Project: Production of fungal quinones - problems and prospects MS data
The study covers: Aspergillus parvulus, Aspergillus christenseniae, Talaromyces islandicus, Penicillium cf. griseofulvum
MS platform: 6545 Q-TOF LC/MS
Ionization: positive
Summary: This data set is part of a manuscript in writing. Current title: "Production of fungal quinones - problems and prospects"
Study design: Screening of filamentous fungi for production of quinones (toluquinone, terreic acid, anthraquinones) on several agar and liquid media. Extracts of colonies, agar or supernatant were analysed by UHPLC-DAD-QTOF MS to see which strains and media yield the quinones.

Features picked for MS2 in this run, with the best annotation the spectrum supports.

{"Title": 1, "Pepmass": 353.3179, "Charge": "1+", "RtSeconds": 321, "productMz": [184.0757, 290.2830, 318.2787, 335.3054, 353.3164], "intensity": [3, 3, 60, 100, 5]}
Likely formula C21H40N2O2 ([M+H]+, ion C21H41N2O2+). Confidence 0.85.
Peak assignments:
353.3164 = C21H41N2O2+ precursor
335.3054 = C21H39N2O+ loss of H2O
318.2787 = C21H36NO+ loss of H2O + NH3

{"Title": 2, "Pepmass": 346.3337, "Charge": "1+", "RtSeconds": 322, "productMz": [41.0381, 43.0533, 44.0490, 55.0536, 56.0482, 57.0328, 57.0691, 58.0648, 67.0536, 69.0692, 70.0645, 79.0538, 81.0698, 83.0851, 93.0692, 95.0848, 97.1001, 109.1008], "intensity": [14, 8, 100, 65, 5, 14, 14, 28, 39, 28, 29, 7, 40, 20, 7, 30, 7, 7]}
Likely formula C20H43NO3 ([M+H]+, ion C20H44NO3+). Confidence 0.98.
Peak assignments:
109.1008 = C8H13+
97.1001 = C7H13+
95.0848 = C7H11+
93.0692 = C7H9+
83.0851 = C6H11+
81.0698 = C6H9+
79.0538 = C6H7+
70.0645 = C4H8N+
69.0692 = C5H9+
67.0536 = C5H7+
58.0648 = C3H8N+
57.0691 = C4H9+
57.0328 = C3H5O+
56.0482 = C3H6N+
55.0536 = C4H7+
44.0490 = C2H6N+
43.0533 = C3H7+
41.0381 = C3H5+

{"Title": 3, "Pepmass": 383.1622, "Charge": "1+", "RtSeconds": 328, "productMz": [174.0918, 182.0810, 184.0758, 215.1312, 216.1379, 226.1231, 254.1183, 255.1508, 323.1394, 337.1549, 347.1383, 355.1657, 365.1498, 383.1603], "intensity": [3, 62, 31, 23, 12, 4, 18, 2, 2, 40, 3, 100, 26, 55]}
Best formula C21H22N2O5 as [M+H]+; not identified further.
Peak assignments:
383.1603 = C21H23N2O5+ precursor
365.1498 = C21H21N2O4+ loss of H2O
355.1657 = C20H23N2O4+ loss of CO
337.1549 = C20H21N2O3+ loss of CH2O2
254.1183 = C16H16NO2+
216.1379 = C14H18NO+
215.1312 = C14H17NO+•
184.0758 = C12H10NO+
182.0810 = C9H12NO3+

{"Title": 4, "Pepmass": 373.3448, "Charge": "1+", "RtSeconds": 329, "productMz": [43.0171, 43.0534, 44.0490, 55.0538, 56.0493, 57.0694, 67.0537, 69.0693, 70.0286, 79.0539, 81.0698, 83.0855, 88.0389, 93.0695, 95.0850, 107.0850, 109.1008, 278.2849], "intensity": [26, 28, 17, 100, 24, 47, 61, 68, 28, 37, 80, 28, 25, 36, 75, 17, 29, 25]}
Likely formula C21H44N2O3 ([M+H]+, ion C21H45N2O3+). Likely class: Fatty Acyls. Confidence 0.97.
Peak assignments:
278.2849 = C19H36N+ loss of C2H9NO3
109.1008 = C8H13+
107.0850 = C8H11+
95.0850 = C7H11+
93.0695 = C7H9+
88.0389 = C3H6NO2+
83.0855 = C6H11+
81.0698 = C6H9+
79.0539 = C6H7+
70.0286 = C3H4NO+
69.0693 = C5H9+
67.0537 = C5H7+
57.0694 = C4H9+
56.0493 = C3H6N+
55.0538 = C4H7+
44.0490 = C2H6N+
43.0534 = C3H7+
43.0171 = C2H3O+

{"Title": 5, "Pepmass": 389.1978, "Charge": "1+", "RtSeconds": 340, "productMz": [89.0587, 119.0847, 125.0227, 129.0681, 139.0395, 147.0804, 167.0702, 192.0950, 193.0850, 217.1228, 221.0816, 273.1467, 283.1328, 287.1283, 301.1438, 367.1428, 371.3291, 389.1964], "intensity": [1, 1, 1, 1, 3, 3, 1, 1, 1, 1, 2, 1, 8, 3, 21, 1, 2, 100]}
Level 3: C22H28O6 | [M+H]+ | 7-desmethylcitreoviridin or isomer | COc1cc(=O)oc(C=CC=CC=CC=CC2(C)OC(C)C(C)(O)C2O)c1C. Class: Organoheterocyclic compounds / Pyrans.
Peak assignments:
389.1964 = C22H29O6+ precursor
301.1438 = C18H21O4+ loss of C4H8O2
283.1328 = C18H19O3+
273.1467 = C17H21O3+
221.0816 = C12H13O4+
193.0850 = C11H13O3+
167.0702 = C9H11O3+
147.0804 = C10H11O+
139.0395 = C7H7O3+
125.0227 = C6H5O3+
119.0847 = C9H11+

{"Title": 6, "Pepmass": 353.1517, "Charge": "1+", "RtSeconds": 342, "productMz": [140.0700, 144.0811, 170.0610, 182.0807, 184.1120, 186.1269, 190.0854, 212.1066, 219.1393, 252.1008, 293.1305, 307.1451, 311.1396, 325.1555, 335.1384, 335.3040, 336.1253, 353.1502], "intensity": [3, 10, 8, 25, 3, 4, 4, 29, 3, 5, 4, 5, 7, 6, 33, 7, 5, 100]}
Likely formula C20H20N2O4 ([M+H]+, ion C20H21N2O4+). Confidence 0.91.
Ranked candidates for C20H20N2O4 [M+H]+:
0.13 CC(=O)C1=C(O)C2C3C4C(=O)Nc5cccc(c54)CC3C(C)(C)N2C1=O (in silico)
0.87 none of these
Peak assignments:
353.1502 = C20H21N2O4+ precursor
335.1384 = C20H19N2O3+ loss of H2O
325.1555 = C19H21N2O3+ loss of CO
311.1396 = C18H19N2O3+ loss of C2H2O
307.1451 = C19H19N2O2+ loss of CH2O2
252.1008 = C16H14NO2+
212.1066 = C14H14NO+
190.0854 = C11H12NO2+
186.1269 = C13H16N+
184.1120 = C13H14N+
182.0807 = C9H12NO3+
144.0811 = C10H10N+
140.0700 = C7H10NO2+

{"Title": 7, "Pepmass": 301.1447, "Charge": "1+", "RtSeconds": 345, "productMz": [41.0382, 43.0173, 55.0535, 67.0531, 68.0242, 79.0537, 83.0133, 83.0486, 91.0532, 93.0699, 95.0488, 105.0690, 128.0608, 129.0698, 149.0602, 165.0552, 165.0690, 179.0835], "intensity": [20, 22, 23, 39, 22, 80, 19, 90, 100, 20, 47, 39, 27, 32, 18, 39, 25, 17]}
Composition C18H21O4+; not identified further. May be an in-source fragment. Confidence 0.95.
Peak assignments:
165.0690 = C13H9+
165.0552 = C9H9O3+
149.0602 = C9H9O2+
129.0698 = C10H9+
128.0608 = C10H8+•
105.0690 = C8H9+
95.0488 = C6H7O+
93.0699 = C7H9+
91.0532 = C7H7+
83.0486 = C5H7O+
83.0133 = C4H3O2+
79.0537 = C6H7+
67.0531 = C5H7+
55.0535 = C4H7+
43.0173 = C2H3O+
41.0382 = C3H5+

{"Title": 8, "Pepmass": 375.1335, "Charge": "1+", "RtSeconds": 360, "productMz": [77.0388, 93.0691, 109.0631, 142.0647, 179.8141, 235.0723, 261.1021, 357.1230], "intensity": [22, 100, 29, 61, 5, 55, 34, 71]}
Composition C20H20N2NaO4+; not identified further. This ion alone may not settle the call. Confidence 0.97.
Peak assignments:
261.1021 = C17H13N2O+
142.0647 = C10H8N+
109.0631 = C5H10NaO+
93.0691 = C7H9+
77.0388 = C6H5+

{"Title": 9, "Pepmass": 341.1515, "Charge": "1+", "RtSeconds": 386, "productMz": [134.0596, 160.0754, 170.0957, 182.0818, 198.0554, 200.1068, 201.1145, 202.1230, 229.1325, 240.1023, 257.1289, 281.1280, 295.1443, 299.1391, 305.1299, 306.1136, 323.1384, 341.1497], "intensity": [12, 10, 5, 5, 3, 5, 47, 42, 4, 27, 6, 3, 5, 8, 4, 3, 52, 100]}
Likely formula C19H20N2O4 ([M+H]+, ion C19H21N2O4+). Confidence 0.97.
Ranked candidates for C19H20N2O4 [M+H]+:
0.22 CC(=O)C1=C(O)C2C3C(=O)c4c(N)cccc4CC3C(C)(C)N2C1=O (in silico)
0.78 none of these
Peak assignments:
341.1497 = C19H21N2O4+ precursor
323.1384 = C19H19N2O3+ loss of H2O
306.1136 = C19H16NO3+ loss of H2O + NH3
299.1391 = C17H19N2O3+ loss of C2H2O
295.1443 = C18H19N2O2+ loss of CH2O2
281.1280 = C17H17N2O2+ loss of C2H4O2
257.1289 = C15H17N2O2+ loss of C4H4O2
240.1023 = C15H14NO2+
229.1325 = C14H17N2O+
202.1230 = C13H16NO+
201.1145 = C13H15NO+•
200.1068 = C13H14NO+
198.0554 = C12H8NO2+
182.0818 = C9H12NO3+
170.0957 = C12H12N+
160.0754 = C10H10NO+
134.0596 = C8H8NO+

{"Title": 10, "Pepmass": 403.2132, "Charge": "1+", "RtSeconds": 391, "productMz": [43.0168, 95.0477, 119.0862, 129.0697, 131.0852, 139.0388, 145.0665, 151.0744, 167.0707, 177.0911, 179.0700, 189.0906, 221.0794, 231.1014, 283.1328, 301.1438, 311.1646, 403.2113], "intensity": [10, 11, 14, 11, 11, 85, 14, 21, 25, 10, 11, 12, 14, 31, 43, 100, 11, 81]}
Likely formula C23H30O6 ([M+H]+, ion C23H31O6+). Likely class: Pyrans. Confidence 0.93.
Peak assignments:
403.2113 = C23H31O6+ precursor
311.1646 = C20H23O3+ loss of C3H8O3
301.1438 = C18H21O4+
283.1328 = C18H19O3+
231.1014 = C14H15O3+
221.0794 = C12H13O4+
189.0906 = C12H13O2+
179.0700 = C10H11O3+
177.0911 = C11H13O2+
167.0707 = C9H11O3+
151.0744 = C9H11O2+
139.0388 = C7H7O3+
131.0852 = C10H11+
129.0697 = C10H9+
119.0862 = C9H11+
95.0477 = C6H7O+
43.0168 = C2H3O+

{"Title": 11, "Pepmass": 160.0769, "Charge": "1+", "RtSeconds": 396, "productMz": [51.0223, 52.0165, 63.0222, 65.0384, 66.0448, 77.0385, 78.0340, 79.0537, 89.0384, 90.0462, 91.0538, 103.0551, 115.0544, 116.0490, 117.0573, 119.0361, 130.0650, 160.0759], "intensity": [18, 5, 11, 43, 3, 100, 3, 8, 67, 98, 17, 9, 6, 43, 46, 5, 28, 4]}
Composition C10H10NO+; not identified further. Likely class: Quinolines and derivatives. Confidence 1.00.
Peak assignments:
160.0759 = C10H10NO+ precursor
130.0650 = C9H8N+ loss of CH2O
117.0573 = C8H7N+•
116.0490 = C8H6N+ loss of C2H4O
115.0544 = C9H7+ loss of CH3NO
103.0551 = C8H7+ loss of C2H3NO
91.0538 = C7H7+ loss of C3H3NO
90.0462 = C7H6+•
89.0384 = C7H5+ loss of C3H5NO
79.0537 = C6H7+ loss of C4H3NO
77.0385 = C6H5+ loss of C4H5NO
65.0384 = C5H5+ loss of C5H5NO
63.0222 = C5H3+ loss of C5H7NO
51.0223 = C4H3+

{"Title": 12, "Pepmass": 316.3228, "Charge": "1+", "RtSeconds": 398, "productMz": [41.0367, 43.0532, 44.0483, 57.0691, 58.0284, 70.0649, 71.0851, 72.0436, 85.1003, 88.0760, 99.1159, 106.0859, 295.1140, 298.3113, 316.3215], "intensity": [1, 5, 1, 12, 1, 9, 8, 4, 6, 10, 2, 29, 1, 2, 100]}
Composition C19H42NO2+; not identified further. Confidence 1.00.
Peak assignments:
316.3215 = C19H42NO2+ precursor
298.3113 = C19H40NO+ loss of H2O
99.1159 = C7H15+
85.1003 = C6H13+
71.0851 = C5H11+
57.0691 = C4H9+
43.0532 = C3H7+

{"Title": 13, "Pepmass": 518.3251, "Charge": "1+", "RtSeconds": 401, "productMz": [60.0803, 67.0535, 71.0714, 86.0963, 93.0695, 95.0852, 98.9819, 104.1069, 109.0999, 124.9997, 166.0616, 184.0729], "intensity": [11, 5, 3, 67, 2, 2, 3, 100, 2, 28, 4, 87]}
Lipid: LPC 18:3 (C26H48NO7P, [M+H]+).
Peak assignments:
184.0729 = C5H15NO4P+
124.9997 = C2H6O4P+
104.1069 = C5H14NO+
86.0963 = C5H12N+
67.0535 = C5H7+
60.0803 = C3H10N+

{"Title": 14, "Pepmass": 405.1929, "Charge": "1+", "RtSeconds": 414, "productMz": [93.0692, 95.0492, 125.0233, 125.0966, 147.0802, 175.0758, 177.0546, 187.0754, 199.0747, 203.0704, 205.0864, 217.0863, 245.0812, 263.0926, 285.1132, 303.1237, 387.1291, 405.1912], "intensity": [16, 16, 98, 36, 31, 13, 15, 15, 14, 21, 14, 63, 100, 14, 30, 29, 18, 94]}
Composition C22H29O7+; not identified further. May be an in-source fragment. Confidence 1.00.
Peak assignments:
405.1912 = C22H29O7+ precursor
303.1237 = C17H19O5+
285.1132 = C17H17O4+
245.0812 = C14H13O4+
217.0863 = C13H13O3+
205.0864 = C12H13O3+
203.0704 = C12H11O3+
199.0747 = C13H11O2+
187.0754 = C12H11O2+
177.0546 = C10H9O3+
175.0758 = C11H11O2+
147.0802 = C10H11O+
125.0966 = C8H13O+
125.0233 = C6H5O3+
95.0492 = C6H7O+
93.0692 = C7H9+

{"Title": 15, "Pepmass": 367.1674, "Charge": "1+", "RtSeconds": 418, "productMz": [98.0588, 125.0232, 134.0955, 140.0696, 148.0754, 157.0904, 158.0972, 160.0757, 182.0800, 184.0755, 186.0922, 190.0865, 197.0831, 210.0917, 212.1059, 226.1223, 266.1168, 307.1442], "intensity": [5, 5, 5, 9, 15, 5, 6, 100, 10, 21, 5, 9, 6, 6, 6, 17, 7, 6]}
Likely formula C21H22N2O4 ([M+H]+, ion C21H23N2O4+). Confidence 0.94.
Ranked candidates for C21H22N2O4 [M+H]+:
0.42 Speradine a, CC(=O)C1=C(O)C2C3C4C(=O)N(C)c5cccc(c54)CC3C(C)(C)N2C1=O
0.58 none of these
Peak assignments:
307.1442 = C19H19N2O2+ loss of C2H4O2
266.1168 = C17H16NO2+
226.1223 = C15H16NO+
212.1059 = C14H14NO+
210.0917 = C14H12NO+
190.0865 = C11H12NO2+
184.0755 = C12H10NO+
182.0800 = C9H12NO3+
160.0757 = C10H10NO+
148.0754 = C9H10NO+
140.0696 = C7H10NO2+
134.0955 = C9H12N+
125.0232 = C6H5O3+
98.0588 = C5H8NO+

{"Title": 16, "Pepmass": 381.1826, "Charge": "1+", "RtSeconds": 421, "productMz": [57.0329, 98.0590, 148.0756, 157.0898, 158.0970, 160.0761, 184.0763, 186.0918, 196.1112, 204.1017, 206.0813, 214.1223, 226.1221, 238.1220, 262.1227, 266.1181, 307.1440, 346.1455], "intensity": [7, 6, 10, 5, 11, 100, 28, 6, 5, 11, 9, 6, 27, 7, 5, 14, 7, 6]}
Likely formula C22H24N2O4 ([M+H]+, ion C22H25N2O4+). Confidence 0.95.
Peak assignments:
307.1440 = C19H19N2O2+ loss of C3H6O2
266.1181 = C17H16NO2+
262.1227 = C18H16NO+
238.1220 = C16H16NO+
226.1221 = C15H16NO+
214.1223 = C14H16NO+
206.0813 = C11H12NO3+
204.1017 = C12H14NO2+
196.1112 = C14H14N+
186.0918 = C12H12NO+
184.0763 = C12H10NO+
160.0761 = C10H10NO+
158.0970 = C11H12N+
148.0756 = C9H10NO+
98.0590 = C5H8NO+
57.0329 = C3H5O+

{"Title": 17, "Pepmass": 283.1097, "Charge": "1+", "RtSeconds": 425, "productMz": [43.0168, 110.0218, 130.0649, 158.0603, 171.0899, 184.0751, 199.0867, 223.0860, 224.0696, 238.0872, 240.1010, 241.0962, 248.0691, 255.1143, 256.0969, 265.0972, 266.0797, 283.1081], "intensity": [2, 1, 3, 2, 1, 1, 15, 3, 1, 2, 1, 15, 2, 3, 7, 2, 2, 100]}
Composition C16H15N2O3+; not identified further. Confidence 1.00.
Peak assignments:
283.1081 = C16H15N2O3+ precursor
266.0797 = C16H12NO3+ loss of NH3
265.0972 = C16H13N2O2+ loss of H2O
256.0969 = C15H14NO3+ loss of HCN
248.0691 = C16H10NO2+ loss of H2O + NH3
241.0962 = C14H13N2O2+ loss of C2H2O
240.1010 = C15H14NO2+ loss of HNCO
238.0872 = C15H12NO2+ loss of CH3NO
224.0696 = C14H10NO2+ loss of C2H5NO
223.0860 = C14H11N2O+ loss of C2H4O2
199.0867 = C12H11N2O+ loss of C4H4O2
184.0751 = C12H10NO+ loss of C4H5NO2
171.0899 = C11H11N2+
158.0603 = C10H8NO+
130.0649 = C9H8N+
43.0168 = C2H3O+

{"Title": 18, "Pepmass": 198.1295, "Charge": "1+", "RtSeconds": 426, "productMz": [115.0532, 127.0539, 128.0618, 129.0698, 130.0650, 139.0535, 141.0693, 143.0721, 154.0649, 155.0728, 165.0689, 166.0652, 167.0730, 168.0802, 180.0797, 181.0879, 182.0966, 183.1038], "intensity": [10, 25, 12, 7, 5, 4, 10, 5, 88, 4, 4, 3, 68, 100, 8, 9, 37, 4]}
Composition C14H16N+; not identified further. Confidence 0.94.
Peak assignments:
182.0966 = C13H12N+ loss of CH4
168.0802 = C12H10N+ loss of C2H6
154.0649 = C11H8N+ loss of C3H8
141.0693 = C11H9+ loss of C3H7N
139.0535 = C11H7+ loss of C3H9N
130.0650 = C9H8N+ loss of C5H8
129.0698 = C10H9+ loss of C4H7N
128.0618 = C10H8+•
127.0539 = C10H7+ loss of C4H9N
115.0532 = C9H7+ loss of C5H9N

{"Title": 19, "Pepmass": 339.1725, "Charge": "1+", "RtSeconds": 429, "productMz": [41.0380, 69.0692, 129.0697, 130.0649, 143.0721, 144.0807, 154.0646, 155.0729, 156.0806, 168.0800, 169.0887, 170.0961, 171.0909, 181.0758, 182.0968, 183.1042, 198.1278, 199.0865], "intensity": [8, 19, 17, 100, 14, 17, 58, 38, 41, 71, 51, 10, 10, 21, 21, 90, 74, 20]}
Likely formula C20H22N2O3 ([M+H]+, ion C20H23N2O3+). Confidence 0.99.
Ranked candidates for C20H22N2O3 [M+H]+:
0.30 CC(=O)C1=C(O)C(Cc2c[nH]c3cccc(CC=C(C)C)c23)N=C1O
0.15 CC(O)=C1C(=O)C2C3C4CNc5cccc(c54)CC3C(C)(C)N2C1=O
0.06 CC(=O)C1=C(O)C2c3c[nH]c4cccc(c34)CC2C(C)(C)N(C)C1=O
0.49 none of these
Peak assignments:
199.0865 = C12H11N2O+
198.1278 = C14H16N+
183.1042 = C13H13N+•
182.0968 = C13H12N+
181.0758 = C12H9N2+
170.0961 = C12H12N+
169.0887 = C12H11N+•
168.0800 = C12H10N+
156.0806 = C11H10N+
155.0729 = C11H9N+•
154.0646 = C11H8N+
144.0807 = C10H10N+
143.0721 = C10H9N+•
130.0649 = C9H8N+
129.0697 = C10H9+
69.0692 = C5H9+
41.0380 = C3H5+

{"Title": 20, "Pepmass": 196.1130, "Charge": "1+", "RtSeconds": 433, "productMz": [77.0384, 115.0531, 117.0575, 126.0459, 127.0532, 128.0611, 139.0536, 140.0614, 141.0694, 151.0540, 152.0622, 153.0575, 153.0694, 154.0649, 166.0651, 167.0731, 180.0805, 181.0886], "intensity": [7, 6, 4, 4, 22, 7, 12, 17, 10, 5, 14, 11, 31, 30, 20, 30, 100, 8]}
Composition C14H14N+; not identified further. Confidence 0.98.
Peak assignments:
180.0805 = C13H10N+ loss of CH4
167.0731 = C12H9N+•
166.0651 = C12H8N+ loss of C2H6
154.0649 = C11H8N+ loss of C3H6
153.0694 = C12H9+ loss of C2H5N
153.0575 = C11H7N+•
152.0622 = C12H8+•
151.0540 = C12H7+ loss of C2H7N
141.0694 = C11H9+ loss of C3H5N
140.0614 = C11H8+•
139.0536 = C11H7+ loss of C3H7N
127.0532 = C10H7+ loss of C4H7N
115.0531 = C9H7+ loss of C5H7N
77.0384 = C6H5+

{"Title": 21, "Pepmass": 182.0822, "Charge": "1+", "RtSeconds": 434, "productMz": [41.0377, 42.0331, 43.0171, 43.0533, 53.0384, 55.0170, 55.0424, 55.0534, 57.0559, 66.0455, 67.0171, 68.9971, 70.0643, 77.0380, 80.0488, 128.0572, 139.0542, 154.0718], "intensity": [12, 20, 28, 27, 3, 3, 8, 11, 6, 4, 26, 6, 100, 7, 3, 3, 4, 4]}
Likely formula C9H11NO3 ([M+H]+, ion C9H12NO3+). Confidence 0.92.
Ranked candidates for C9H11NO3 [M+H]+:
0.30 3-(dimethylaminomethylidene)-6-methylpyran-2,4-dione, CC1=CC(=O)C(=CN(C)C)C(=O)O1
0.70 none of these
Peak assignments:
77.0380 = C6H5+
70.0643 = C4H8N+
68.9971 = C3HO2+
67.0171 = C4H3O+
55.0534 = C4H7+
43.0533 = C3H7+
43.0171 = C2H3O+
42.0331 = C2H4N+
41.0377 = C3H5+

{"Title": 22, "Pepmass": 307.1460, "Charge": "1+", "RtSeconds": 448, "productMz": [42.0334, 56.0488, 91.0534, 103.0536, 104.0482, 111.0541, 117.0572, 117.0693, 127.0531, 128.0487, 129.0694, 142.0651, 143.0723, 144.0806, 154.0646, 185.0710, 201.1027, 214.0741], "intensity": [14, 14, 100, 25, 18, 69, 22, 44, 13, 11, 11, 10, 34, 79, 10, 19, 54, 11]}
Likely formula C19H18N2O2 ([M+H]+, ion C19H19N2O2+). Confidence 0.98.
Ranked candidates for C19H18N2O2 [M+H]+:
0.36 COc1nc(Cc2ccccc2)c(=O)[nH]c1Cc1ccccc1
0.04 Cn1c(Cc2ccccc2)c(O)nc(Cc2ccccc2)c1=O (in silico)
0.60 none of these
Peak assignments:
214.0741 = C12H10N2O2+•
201.1027 = C12H13N2O+
185.0710 = C11H9N2O+
154.0646 = C11H8N+
144.0806 = C10H10N+
143.0723 = C10H9N+•
142.0651 = C10H8N+
129.0694 = C10H9+
128.0487 = C9H6N+
127.0531 = C10H7+
117.0693 = C9H9+
117.0572 = C8H7N+•
111.0541 = C5H7N2O+
104.0482 = C7H6N+
103.0536 = C8H7+
91.0534 = C7H7+
56.0488 = C3H6N+
42.0334 = C2H4N+

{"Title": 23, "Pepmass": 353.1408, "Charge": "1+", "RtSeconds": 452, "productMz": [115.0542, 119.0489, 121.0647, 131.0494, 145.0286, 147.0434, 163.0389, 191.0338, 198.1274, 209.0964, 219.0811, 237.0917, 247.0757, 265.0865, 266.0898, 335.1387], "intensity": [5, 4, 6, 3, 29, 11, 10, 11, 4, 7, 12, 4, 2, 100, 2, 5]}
Likely formula C21H20O5 ([M+H]+, ion C21H21O5+). Confidence 0.97.
Ranked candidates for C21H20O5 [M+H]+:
0.11 Flavipesin A, CCCOC(=O)C1(Cc2ccccc2)OC(=O)C(O)=C1c1ccccc1
0.07 CC(C)OC(=O)C(Cc1ccccc1)c1c(O)c2ccccc2oc1=O
0.04 CC(C)OC(=O)C1(Cc2ccccc2)OC(=O)C(O)=C1c1ccccc1 (in silico)
0.04 CC(C)OC(=O)C1(Cc2ccccc2)OC(=O)C(=Cc2ccccc2)O1 (in silico)
0.74 none of these
Peak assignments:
265.0865 = C17H13O3+ loss of C4H8O2
219.0811 = C16H11O+
209.0964 = C15H13O+
191.0338 = C10H7O4+
163.0389 = C9H7O3+
147.0434 = C9H7O2+
145.0286 = C9H5O2+
121.0647 = C8H9O+
115.0542 = C9H7+

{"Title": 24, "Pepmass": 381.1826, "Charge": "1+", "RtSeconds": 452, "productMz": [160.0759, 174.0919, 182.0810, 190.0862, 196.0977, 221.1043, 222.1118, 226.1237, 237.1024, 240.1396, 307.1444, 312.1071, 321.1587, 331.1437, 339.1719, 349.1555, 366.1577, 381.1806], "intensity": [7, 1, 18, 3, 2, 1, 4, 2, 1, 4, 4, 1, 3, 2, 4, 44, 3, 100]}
Composition C22H25N2O4+; not identified further. Confidence 0.98.
Peak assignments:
381.1806 = C22H25N2O4+ precursor
349.1555 = C21H21N2O3+ loss of CH4O
321.1587 = C20H21N2O2+ loss of C2H4O2
307.1444 = C19H19N2O2+ loss of C3H6O2
222.1118 = C12H16NO3+
190.0862 = C11H12NO2+
182.0810 = C9H12NO3+
160.0759 = C10H10NO+

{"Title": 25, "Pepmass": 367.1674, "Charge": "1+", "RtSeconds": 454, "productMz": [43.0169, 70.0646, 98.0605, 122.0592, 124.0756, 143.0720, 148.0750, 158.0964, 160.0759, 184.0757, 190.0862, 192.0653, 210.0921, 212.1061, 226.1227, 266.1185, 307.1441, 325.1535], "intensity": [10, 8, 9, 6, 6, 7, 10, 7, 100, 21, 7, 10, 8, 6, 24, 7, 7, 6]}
Likely formula C21H22N2O4 ([M+H]+, ion C21H23N2O4+). Confidence 0.93.
Ranked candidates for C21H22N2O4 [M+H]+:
0.42 Speradine a, CC(=O)C1=C(O)C2C3C4C(=O)N(C)c5cccc(c54)CC3C(C)(C)N2C1=O
0.58 none of these
Peak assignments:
325.1535 = C19H21N2O3+ loss of C2H2O
307.1441 = C19H19N2O2+ loss of C2H4O2
266.1185 = C17H16NO2+
226.1227 = C15H16NO+
212.1061 = C14H14NO+
210.0921 = C14H12NO+
192.0653 = C10H10NO3+
190.0862 = C11H12NO2+
184.0757 = C12H10NO+
160.0759 = C10H10NO+
158.0964 = C11H12N+
148.0750 = C9H10NO+
124.0756 = C7H10NO+
122.0592 = C7H8NO+
98.0605 = C5H8NO+
70.0646 = C4H8N+
43.0169 = C2H3O+

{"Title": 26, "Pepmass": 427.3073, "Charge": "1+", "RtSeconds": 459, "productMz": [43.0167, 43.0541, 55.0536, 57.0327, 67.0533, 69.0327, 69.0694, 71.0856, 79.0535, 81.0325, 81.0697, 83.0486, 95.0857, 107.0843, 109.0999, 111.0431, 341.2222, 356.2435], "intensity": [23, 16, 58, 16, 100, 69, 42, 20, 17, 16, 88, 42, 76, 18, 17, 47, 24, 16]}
Composition C24H43O6+; not identified further. Confidence 0.93.
Ranked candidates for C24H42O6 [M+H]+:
0.13 CCCCCC=CCC=CCCCCCCCC(=O)OCC(O)C1OCC(O)C1O
0.04 CCCCCC=CCC=CCCCCCCCC(=O)OC(CO)C1OCC(O)C1O
0.83 none of these
Peak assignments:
111.0431 = C6H7O2+
109.0999 = C8H13+
107.0843 = C8H11+
95.0857 = C7H11+
83.0486 = C5H7O+
81.0697 = C6H9+
81.0325 = C5H5O+
79.0535 = C6H7+
71.0856 = C5H11+
69.0694 = C5H9+
69.0327 = C4H5O+
67.0533 = C5H7+
57.0327 = C3H5O+
55.0536 = C4H7+
43.0541 = C3H7+
43.0167 = C2H3O+

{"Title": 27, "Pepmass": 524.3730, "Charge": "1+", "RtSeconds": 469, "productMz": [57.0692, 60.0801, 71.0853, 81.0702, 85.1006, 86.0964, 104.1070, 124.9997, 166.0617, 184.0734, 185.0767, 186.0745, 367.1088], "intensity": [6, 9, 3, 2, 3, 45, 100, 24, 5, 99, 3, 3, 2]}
lysophosphatidylcholine; LPC 18:0; C26H54NO7P; [M+H]+.
Peak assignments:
184.0734 = C5H15NO4P+
166.0617 = C5H13NO3P+
124.9997 = C2H6O4P+
104.1070 = C5H14NO+
86.0964 = C5H12N+
60.0801 = C3H10N+
57.0692 = C4H9+

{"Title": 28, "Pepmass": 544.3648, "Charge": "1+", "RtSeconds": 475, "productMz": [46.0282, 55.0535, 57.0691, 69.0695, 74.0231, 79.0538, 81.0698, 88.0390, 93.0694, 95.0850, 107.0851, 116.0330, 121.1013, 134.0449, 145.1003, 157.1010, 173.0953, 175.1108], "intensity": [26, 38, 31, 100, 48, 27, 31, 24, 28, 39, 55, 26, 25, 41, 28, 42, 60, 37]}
Composition C32H50NO6+; not identified further. Confidence 0.91.
Peak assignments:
175.1108 = C12H15O+
173.0953 = C12H13O+
157.1010 = C12H13+
145.1003 = C11H13+
134.0449 = C4H8NO4+
121.1013 = C9H13+
116.0330 = C4H6NO3+
107.0851 = C8H11+
95.0850 = C7H11+
93.0694 = C7H9+
88.0390 = C3H6NO2+
81.0698 = C6H9+
79.0538 = C6H7+
74.0231 = C2H4NO2+
69.0695 = C5H9+
57.0691 = C4H9+
55.0535 = C4H7+
46.0282 = CH4NO+

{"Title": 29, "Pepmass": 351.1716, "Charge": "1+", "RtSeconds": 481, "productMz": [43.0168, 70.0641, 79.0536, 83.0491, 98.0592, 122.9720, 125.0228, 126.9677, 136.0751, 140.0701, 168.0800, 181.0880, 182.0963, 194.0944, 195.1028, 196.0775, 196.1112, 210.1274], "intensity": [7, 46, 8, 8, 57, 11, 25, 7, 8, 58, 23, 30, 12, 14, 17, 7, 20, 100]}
Likely formula C21H22N2O3 ([M+H]+, ion C21H23N2O3+). Confidence 0.90.
Peak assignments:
210.1274 = C15H16N+
196.1112 = C14H14N+
195.1028 = C14H13N+•
194.0944 = C14H12N+
182.0963 = C13H12N+
181.0880 = C13H11N+•
168.0800 = C12H10N+
140.0701 = C7H10NO2+
136.0751 = C8H10NO+
125.0228 = C6H5O3+
98.0592 = C5H8NO+
83.0491 = C5H7O+
79.0536 = C6H7+
70.0641 = C4H8N+
43.0168 = C2H3O+
